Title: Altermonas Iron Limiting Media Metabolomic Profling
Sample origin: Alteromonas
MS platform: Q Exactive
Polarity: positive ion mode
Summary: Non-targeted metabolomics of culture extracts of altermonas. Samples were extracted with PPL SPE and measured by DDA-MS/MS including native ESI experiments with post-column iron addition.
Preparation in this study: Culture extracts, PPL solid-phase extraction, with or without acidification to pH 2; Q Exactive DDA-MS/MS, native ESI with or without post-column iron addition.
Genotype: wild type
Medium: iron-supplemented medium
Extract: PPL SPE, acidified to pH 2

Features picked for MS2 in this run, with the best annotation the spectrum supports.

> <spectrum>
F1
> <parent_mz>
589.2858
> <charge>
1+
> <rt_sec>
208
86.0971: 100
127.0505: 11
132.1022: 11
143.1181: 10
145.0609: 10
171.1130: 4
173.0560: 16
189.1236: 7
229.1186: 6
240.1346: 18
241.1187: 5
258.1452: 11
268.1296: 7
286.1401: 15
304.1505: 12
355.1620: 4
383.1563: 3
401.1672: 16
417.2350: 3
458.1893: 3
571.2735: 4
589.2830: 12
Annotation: Ion C24H41N6O11+, likely [M+H]+ of C24H40N6O11; structure open.
Assigned peaks: m/z 589.2830 C24H41N6O11+ precursor | m/z 401.1672 C16H25N4O8+ (C8H16N2O3 lost) | m/z 304.1505 C12H22N3O6+ | m/z 286.1401 C12H20N3O5+ | m/z 268.1296 C12H18N3O4+ | m/z 258.1452 C11H20N3O4+ | m/z 241.1187 C11H17N2O4+ | m/z 240.1346 C11H18N3O3+ | m/z 229.1186 C10H17N2O4+ | m/z 189.1236 C8H17N2O3+ | m/z 173.0560 C6H9N2O4+ | m/z 171.1130 C8H15N2O2+ | m/z 145.0609 C5H9N2O3+ | m/z 143.1181 C7H15N2O+ | m/z 132.1022 C6H14NO2+ | m/z 127.0505 C5H7N2O2+ | m/z 86.0971 C5H12N+

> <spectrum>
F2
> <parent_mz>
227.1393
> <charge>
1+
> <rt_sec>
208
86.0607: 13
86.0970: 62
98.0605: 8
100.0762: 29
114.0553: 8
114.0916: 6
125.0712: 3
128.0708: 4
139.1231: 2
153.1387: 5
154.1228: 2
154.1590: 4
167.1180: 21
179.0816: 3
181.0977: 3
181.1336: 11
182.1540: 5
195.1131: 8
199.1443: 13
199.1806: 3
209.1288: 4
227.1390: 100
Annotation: Ion C11H19N2O3+, likely [M+H]+ of C11H18N2O3; structure open. Class: Carboxylic acids and derivatives.
Assigned peaks: m/z 227.1390 C11H19N2O3+ precursor | m/z 209.1288 C11H17N2O2+ (H2O lost) | m/z 199.1443 C10H19N2O2+ (CO lost) | m/z 195.1131 C10H15N2O2+ (CH4O lost) | m/z 181.1336 C10H17N2O+ (CH2O2 lost) | m/z 181.0977 C9H13N2O2+ (C2H6O lost) | m/z 179.0816 C9H11N2O2+ (C2H8O lost) | m/z 167.1180 C9H15N2O+ (C2H4O2 lost) | m/z 153.1387 C9H17N2+ (C2H2O3 lost) | m/z 128.0708 C6H10NO2+ (C5H9NO lost) | m/z 125.0712 C6H9N2O+ (C5H10O2 lost) | m/z 114.0916 C6H12NO+ (C5H7NO2 lost) | m/z 114.0553 C5H8NO2+ (C6H11NO lost) | m/z 100.0762 C5H10NO+ (C6H9NO2 lost) | m/z 98.0605 C5H8NO+ (C6H11NO2 lost) | m/z 86.0970 C5H12N+ (C6H7NO3 lost) | m/z 86.0607 C4H8NO+ (C7H11NO2 lost)

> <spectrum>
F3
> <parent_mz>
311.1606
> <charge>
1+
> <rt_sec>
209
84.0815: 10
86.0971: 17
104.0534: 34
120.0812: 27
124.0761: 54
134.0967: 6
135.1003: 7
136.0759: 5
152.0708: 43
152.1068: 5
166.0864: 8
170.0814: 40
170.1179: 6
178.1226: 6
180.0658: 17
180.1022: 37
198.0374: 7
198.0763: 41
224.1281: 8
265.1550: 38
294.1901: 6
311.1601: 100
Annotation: Composition C15H23N2O5+; not identified further. Class: Carboxylic acids and derivatives.
Assigned peaks: m/z 311.1601 C15H23N2O5+ precursor | m/z 265.1550 C14H21N2O3+ (CH2O2 lost) | m/z 224.1281 C12H18NO3+ (C3H5NO2 lost) | m/z 198.0763 C9H12NO4+ (C6H11NO lost) | m/z 180.1022 C10H14NO2+ (C5H9NO3 lost) | m/z 180.0658 C9H10NO3+ (C6H13NO2 lost) | m/z 178.1226 C11H16NO+ (C4H7NO4 lost) | m/z 170.1179 C9H16NO2+ (C6H7NO3 lost) | m/z 170.0814 C8H12NO3+ (C7H11NO2 lost) | m/z 166.0864 C9H12NO2+ (C6H11NO3 lost) | m/z 152.1068 C9H14NO+ (C6H9NO4 lost) | m/z 152.0708 C8H10NO2+ (C7H13NO3 lost) | m/z 136.0759 C8H10NO+ (C7H13NO4 lost) | m/z 134.0967 C9H12N+ (C6H11NO5 lost) | m/z 124.0761 C7H10NO+ (C8H13NO4 lost) | m/z 120.0812 C8H10N+ (C7H13NO5 lost) | m/z 86.0971 C5H12N+ | m/z 84.0815 C5H10N+

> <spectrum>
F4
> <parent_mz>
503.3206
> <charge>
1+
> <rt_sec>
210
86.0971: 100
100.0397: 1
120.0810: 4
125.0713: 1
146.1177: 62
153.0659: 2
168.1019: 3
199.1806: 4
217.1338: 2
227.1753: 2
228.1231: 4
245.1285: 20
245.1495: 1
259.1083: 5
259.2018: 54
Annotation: Unknown.

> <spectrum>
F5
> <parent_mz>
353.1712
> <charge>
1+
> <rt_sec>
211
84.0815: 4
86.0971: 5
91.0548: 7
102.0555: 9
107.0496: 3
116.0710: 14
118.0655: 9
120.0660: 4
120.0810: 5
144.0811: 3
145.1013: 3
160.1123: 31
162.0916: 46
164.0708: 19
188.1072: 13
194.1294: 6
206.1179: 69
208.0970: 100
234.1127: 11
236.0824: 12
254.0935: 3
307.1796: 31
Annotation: Best ion formula, uncertain: C17H25N2O6+.
Assigned peaks: m/z 234.1127 C13H16NO3+ (C4H9NO3 lost) | m/z 208.0970 C11H14NO3+ (C6H11NO3 lost) | m/z 206.1179 C12H16NO2+ (C5H9NO4 lost) | m/z 188.1072 C12H14NO+ (C5H11NO5 lost) | m/z 164.0708 C9H10NO2+ (C8H15NO4 lost) | m/z 162.0916 C10H12NO+ (C7H13NO5 lost) | m/z 160.1123 C11H14N+ (C6H11NO6 lost) | m/z 120.0810 C8H10N+ | m/z 118.0655 C8H8N+ | m/z 116.0710 C5H10NO2+ | m/z 102.0555 C4H8NO2+ | m/z 91.0548 C7H7+ | m/z 86.0971 C5H12N+

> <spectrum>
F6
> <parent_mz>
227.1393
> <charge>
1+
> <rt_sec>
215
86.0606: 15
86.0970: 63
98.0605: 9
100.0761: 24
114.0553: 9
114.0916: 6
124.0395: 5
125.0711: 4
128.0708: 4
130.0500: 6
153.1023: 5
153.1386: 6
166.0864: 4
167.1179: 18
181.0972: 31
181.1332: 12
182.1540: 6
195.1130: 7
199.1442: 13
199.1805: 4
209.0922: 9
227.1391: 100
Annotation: Ion C11H19N2O3+, likely [M+H]+ of C11H18N2O3; structure open. Class: Carboxylic acids and derivatives.
Ranked candidates for C11H18N2O3 [M+H]+: cyclo(L-Leu-L-4-Hyp), CC(C)CC1NC(=O)C2CC(O)CN2C1=O, p=15% | CC(C)CC1NC(=O)C2C(O)CCN2C1=O, p=11% | CCC(C)C1NC(=O)C2CC(O)CN2C1=O, p=6% | CCC(C)C1NC(=O)C2C(O)CCN2C1=O, p=4% | CC(C)CC1N=C(O)C2CCC(O)N2C1=O, p=3% | none of these, p=61%
Assigned peaks: m/z 227.1391 C11H19N2O3+ precursor | m/z 199.1442 C10H19N2O2+ (CO lost) | m/z 195.1130 C10H15N2O2+ (CH4O lost) | m/z 181.1332 C10H17N2O+ (CH2O2 lost) | m/z 181.0972 C9H13N2O2+ (C2H6O lost) | m/z 167.1179 C9H15N2O+ (C2H4O2 lost) | m/z 166.0864 C9H12NO2+ (C2H7NO lost) | m/z 153.1386 C9H17N2+ (C2H2O3 lost) | m/z 153.1023 C8H13N2O+ (C3H6O2 lost) | m/z 130.0500 C5H8NO3+ (C6H11N lost) | m/z 128.0708 C6H10NO2+ (C5H9NO lost) | m/z 125.0711 C6H9N2O+ (C5H10O2 lost) | m/z 124.0395 C6H6NO2+ (C5H13NO lost) | m/z 114.0916 C6H12NO+ (C5H7NO2 lost) | m/z 114.0553 C5H8NO2+ (C6H11NO lost) | m/z 100.0761 C5H10NO+ (C6H9NO2 lost) | m/z 98.0605 C5H8NO+ (C6H11NO2 lost) | m/z 86.0970 C5H12N+ (C6H7NO3 lost) | m/z 86.0606 C4H8NO+ (C7H11NO2 lost)

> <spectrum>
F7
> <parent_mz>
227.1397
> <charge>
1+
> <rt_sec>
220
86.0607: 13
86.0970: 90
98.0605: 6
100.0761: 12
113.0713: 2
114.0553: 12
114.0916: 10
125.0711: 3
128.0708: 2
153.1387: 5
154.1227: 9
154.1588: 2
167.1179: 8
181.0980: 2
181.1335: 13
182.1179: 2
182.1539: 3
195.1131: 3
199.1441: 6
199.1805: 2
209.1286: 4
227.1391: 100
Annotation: Ion C11H19N2O3+, likely [M+H]+ of C11H18N2O3; structure open. Class: Carboxylic acids and derivatives.
Ranked candidates for C11H18N2O3 [M+H]+: CC(C)CC1NC(=O)C2C(O)CCN2C1=O, p=27% | cyclo(L-Leu-L-4-Hyp), CC(C)CC1NC(=O)C2CC(O)CN2C1=O, p=12% | cyclo(2-Hydroxy-Pro-Leu), CC(C)CC1NC(=O)C2(O)CCCN2C1=O, p=9% | CCC(C)C1NC(=O)C2C(O)CCN2C1=O, p=6% | CC(C)CC1N=C(O)C2CCC(O)N2C1=O, p=6% | none of these, p=40%
Assigned peaks: m/z 227.1391 C11H19N2O3+ precursor | m/z 209.1286 C11H17N2O2+ (H2O lost) | m/z 199.1441 C10H19N2O2+ (CO lost) | m/z 181.1335 C10H17N2O+ (CH2O2 lost) | m/z 167.1179 C9H15N2O+ (C2H4O2 lost) | m/z 154.1227 C9H16NO+ (C2H3NO2 lost) | m/z 153.1387 C9H17N2+ (C2H2O3 lost) | m/z 114.0916 C6H12NO+ (C5H7NO2 lost) | m/z 114.0553 C5H8NO2+ (C6H11NO lost) | m/z 100.0761 C5H10NO+ (C6H9NO2 lost) | m/z 98.0605 C5H8NO+ (C6H11NO2 lost) | m/z 86.0970 C5H12N+ (C6H7NO3 lost) | m/z 86.0607 C4H8NO+ (C7H11NO2 lost)

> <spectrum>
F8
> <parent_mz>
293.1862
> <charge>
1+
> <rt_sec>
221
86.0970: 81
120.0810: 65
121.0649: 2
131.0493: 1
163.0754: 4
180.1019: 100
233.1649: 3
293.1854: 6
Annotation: Composition C16H25N2O3+; not identified further.
Assigned peaks: m/z 293.1854 C16H25N2O3+ precursor | m/z 180.1019 C10H14NO2+ (C6H11NO lost) | m/z 163.0754 C10H11O2+ (C6H14N2O lost) | m/z 120.0810 C8H10N+ (C8H15NO3 lost) | m/z 86.0970 C5H12N+
